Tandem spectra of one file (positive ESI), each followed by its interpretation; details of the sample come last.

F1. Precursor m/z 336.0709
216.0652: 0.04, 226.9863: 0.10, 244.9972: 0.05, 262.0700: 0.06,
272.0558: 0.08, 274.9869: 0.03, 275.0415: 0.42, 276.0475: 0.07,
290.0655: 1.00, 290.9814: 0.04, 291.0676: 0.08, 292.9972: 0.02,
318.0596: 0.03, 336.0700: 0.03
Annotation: Fragment formulas: 290.0655 C14H12NO6+, 272.0558 C14H10NO5+. Ion C15H14NO8+, likely [M+H]+ of C15H13NO8; structure open. Estimated probability 0.96. RT 153 s.

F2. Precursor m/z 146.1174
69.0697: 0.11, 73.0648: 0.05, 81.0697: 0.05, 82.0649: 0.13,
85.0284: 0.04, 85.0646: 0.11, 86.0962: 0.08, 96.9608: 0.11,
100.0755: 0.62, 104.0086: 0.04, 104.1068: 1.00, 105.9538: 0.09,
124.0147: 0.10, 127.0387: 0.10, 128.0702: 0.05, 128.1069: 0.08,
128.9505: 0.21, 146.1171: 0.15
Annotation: Ion formula C7H16NO2+; adduct and structure open. Estimated probability 1.00. RT 155 s.

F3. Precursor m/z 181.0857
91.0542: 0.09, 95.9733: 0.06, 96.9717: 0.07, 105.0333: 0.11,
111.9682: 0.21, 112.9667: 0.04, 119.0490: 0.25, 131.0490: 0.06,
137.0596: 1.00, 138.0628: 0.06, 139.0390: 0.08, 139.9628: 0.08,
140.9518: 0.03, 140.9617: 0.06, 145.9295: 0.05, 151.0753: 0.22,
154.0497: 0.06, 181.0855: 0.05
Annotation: Assigned ions: 137.0596 C8H9O2+, 119.0490 C8H7O+. Ion formula C10H13O3+; adduct and structure open. Estimated probability 1.00. RT 155 s.
Chance of each structure for C10H12O3 [M+H]+: Coniferyl alcohol, COc1cc(C=CCO)ccc1O: 11% | none of these: 89%

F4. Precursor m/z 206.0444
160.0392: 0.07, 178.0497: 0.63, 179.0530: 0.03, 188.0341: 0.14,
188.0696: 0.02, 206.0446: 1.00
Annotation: Ion formula C10H8NO4+; adduct and structure open. Estimated probability 1.00. RT 137 s.

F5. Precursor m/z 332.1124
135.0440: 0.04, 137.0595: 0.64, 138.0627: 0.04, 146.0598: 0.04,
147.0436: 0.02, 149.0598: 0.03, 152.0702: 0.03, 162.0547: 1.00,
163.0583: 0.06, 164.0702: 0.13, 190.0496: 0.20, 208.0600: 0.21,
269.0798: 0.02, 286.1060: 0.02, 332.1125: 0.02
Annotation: Fragment formulas: 208.0600 C10H10NO4+, 162.0547 C9H8NO2+, 137.0595 C8H9O2+. Ion C17H18NO6+, likely [M+H]+ of C17H17NO6; structure open. Estimated probability 0.99. RT 145 s.

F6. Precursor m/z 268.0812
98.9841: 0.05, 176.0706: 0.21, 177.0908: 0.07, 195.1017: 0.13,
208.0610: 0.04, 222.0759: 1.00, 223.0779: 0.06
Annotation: Assigned ions: 222.0759 C11H12NO4+, 177.0908 C11H13O2+, 176.0706 C10H10NO2+. Ion C12H14NO6+, likely [M+H]+ of C12H13NO6; structure open. Estimated probability 0.91. RT 149 s.

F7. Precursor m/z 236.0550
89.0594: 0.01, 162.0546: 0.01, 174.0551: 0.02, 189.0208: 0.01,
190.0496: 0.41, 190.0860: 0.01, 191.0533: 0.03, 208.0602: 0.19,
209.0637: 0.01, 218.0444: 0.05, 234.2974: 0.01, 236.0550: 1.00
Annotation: Fragment formulas: 218.0444 C11H8NO4+, 208.0602 C10H10NO4+, 190.0496 C10H8NO3+. Ion C11H10NO5+, likely [M+H]+ of C11H9NO5; structure open. Estimated probability 0.98. RT 148 s.

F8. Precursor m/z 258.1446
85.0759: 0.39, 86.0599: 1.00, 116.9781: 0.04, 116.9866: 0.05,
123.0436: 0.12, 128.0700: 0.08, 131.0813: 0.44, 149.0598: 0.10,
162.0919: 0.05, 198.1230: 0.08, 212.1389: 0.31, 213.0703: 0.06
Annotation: Fragments: 212.1389 C10H18N3O2+, 131.0813 C5H11N2O2+, 86.0599 C4H8NO+, 85.0759 C4H9N2+. Ion C11H20N3O4+, likely [M+H]+ of C11H19N3O4; structure open. Estimated probability 0.95. RT 150 s.

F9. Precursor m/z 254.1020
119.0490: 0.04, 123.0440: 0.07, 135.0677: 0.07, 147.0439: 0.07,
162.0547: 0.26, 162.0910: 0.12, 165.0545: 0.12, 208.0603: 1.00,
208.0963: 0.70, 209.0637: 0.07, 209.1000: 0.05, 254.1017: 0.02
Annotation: Fragments: 208.0963 C11H14NO3+, 208.0603 C10H10NO4+, 162.0547 C9H8NO2+. Ion C12H16NO5+, likely [M+H]+ of C12H15NO5; structure open. Estimated probability 0.76. RT 145 s.

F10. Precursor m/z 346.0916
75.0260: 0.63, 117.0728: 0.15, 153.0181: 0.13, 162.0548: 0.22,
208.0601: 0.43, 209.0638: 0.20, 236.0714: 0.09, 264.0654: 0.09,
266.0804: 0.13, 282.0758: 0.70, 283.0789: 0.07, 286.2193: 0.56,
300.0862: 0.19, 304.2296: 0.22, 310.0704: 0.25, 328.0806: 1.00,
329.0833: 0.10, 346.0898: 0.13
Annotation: Fragment formulas: 328.0806 C17H14NO6+, 310.0704 C17H12NO5+, 282.0758 C16H12NO4+, 208.0601 C10H10NO4+. Ion C17H16NO7+, likely [M+H]+ of C17H15NO7; structure open. Estimated probability 0.95. RT 150 s.

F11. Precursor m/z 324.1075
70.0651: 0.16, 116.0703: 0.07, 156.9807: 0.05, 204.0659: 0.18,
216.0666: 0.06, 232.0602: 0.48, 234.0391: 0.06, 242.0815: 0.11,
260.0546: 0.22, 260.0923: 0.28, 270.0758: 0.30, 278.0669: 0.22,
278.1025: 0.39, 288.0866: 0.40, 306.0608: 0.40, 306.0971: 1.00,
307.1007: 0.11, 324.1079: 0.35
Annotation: Main product ions: 306.0971 C15H16NO6+, 288.0866 C15H14NO5+, 232.0602 C12H10NO4+. Ion C15H18NO7+, likely [M+H]+ of C15H17NO7; structure open. Estimated probability 0.95. RT 135 s.

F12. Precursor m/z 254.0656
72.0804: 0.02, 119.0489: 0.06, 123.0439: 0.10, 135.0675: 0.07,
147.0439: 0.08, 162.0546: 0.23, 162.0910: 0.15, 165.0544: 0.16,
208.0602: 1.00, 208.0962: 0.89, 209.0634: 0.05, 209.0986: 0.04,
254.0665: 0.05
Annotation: Fragments: 208.0602 C10H10NO4+, 165.0544 C9H9O3+, 162.0546 C9H8NO2+. Ion C11H12NO6+, likely [M+H]+ of C11H11NO6; structure open. Estimated probability 0.97. RT 150 s.
Chance of each structure for C11H11NO6 [M+H]+: 3-(4-hydroxyphenyl)-2-(oxaloamino)propanoic acid, O=C(O)C(=O)NC(Cc1ccc(O)cc1)C(=O)O (in silico): 16% | none of these: 84%

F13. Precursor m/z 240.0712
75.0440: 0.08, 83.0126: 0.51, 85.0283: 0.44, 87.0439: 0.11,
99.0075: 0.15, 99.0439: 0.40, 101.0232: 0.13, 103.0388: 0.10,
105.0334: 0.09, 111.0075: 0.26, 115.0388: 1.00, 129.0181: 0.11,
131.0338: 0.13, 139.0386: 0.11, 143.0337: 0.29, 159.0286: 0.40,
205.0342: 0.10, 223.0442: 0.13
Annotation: Peaks explained: 159.0286 C6H7O5+, 115.0388 C5H7O3+, 85.0283 C4H5O2+, 83.0126 C4H3O2+. Ion C7H14NO8+, likely [M+NH4]+ of C7H10O8; structure open. Estimated probability 0.99. RT 138 s.

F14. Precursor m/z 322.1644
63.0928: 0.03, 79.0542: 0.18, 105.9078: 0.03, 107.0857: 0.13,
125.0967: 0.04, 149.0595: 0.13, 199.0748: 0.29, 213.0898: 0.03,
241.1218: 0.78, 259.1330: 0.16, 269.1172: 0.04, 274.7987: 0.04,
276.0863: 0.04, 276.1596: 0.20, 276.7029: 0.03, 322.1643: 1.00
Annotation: Ion formula C17H24NO5+; adduct and structure open. Estimated probability 0.92. RT 148 s.

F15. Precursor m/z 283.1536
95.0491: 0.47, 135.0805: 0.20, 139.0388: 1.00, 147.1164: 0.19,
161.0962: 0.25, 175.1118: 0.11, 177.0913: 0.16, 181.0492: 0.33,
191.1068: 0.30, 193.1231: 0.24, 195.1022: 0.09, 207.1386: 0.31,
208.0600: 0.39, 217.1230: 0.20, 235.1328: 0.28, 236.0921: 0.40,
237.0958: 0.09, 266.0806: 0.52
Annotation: Fragment formulas: 207.1386 C13H19O2+, 181.0492 C9H9O4+, 139.0388 C7H7O3+, 95.0491 C6H7O+. Ion C15H23O5+, likely [M+H]+ of C15H22O5; structure open. Estimated probability 0.94. RT 142 s.

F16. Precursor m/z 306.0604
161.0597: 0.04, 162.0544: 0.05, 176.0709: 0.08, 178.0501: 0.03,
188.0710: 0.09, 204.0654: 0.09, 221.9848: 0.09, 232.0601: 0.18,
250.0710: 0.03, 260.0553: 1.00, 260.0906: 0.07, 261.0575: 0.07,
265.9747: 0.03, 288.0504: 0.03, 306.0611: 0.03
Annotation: Ion formula probably C14H12NO7+. Estimated probability 0.81. RT 151 s.

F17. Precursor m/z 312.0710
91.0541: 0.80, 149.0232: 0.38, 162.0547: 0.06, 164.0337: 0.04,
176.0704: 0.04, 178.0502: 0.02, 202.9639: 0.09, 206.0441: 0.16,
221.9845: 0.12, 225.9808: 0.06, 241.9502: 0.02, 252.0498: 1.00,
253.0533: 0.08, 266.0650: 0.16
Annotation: Peaks explained: 266.0650 C12H12NO6+, 252.0498 C11H10NO6+, 206.0441 C10H8NO4+, 162.0547 C9H8NO2+, 149.0232 C8H5O3+, 91.0541 C7H7+. Ion C13H14NO8+, likely [M+H]+ of C13H13NO8; structure open. Estimated probability 0.91. RT 157 s.

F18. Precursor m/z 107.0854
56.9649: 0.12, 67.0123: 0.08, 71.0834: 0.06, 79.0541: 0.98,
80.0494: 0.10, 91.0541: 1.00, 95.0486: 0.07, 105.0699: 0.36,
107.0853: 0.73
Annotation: Main product ions: 91.0541 C7H7+, 79.0541 C6H7+. Ion formula C8H11+; adduct and structure open. Estimated probability 1.00. RT 153 s.
Chance of each structure for C8H12O [M+H-H2O]+: 2,5-dimethylcyclohexa-2,4-dien-1-ol, CC1=CC=C(C)C(O)C1: 7% | 1,5-dimethylcyclohexa-2,4-dien-1-ol, CC1=CC=CC(C)(O)C1: 6% | 1,4-dimethylcyclohexa-2,4-dien-1-ol, CC1=CCC(C)(O)C=C1: 5% | none of these: 82%

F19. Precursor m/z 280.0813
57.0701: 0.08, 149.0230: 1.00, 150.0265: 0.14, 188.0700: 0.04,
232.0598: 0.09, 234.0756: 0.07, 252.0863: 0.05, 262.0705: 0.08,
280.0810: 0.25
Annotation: Ion formula probably C13H14NO6+. Another ion of the same compound would help confirm this. Estimated probability 0.83. RT 146 s.

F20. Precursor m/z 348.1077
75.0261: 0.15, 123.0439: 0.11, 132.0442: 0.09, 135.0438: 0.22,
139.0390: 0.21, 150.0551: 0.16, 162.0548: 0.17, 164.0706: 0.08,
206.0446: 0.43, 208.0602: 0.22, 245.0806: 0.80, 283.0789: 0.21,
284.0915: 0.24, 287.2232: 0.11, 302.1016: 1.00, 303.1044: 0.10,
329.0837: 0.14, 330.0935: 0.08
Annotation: Assigned ions: 302.1016 C16H16NO5+, 284.0915 C16H14NO4+, 245.0806 C14H13O4+, 208.0602 C10H10NO4+, 206.0446 C10H8NO4+, 135.0438 C8H7O2+. Ion C17H18NO7+, likely [M+H]+ of C17H17NO7; structure open. Estimated probability 0.98. RT 140 s.

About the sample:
The study covers: Aspergillaceae sp., Meruliaceae sp.
Acquired on: Q Exactive Plus
Run details: extract: 50/50 methanol/water; material: unwetted wood shavings
Data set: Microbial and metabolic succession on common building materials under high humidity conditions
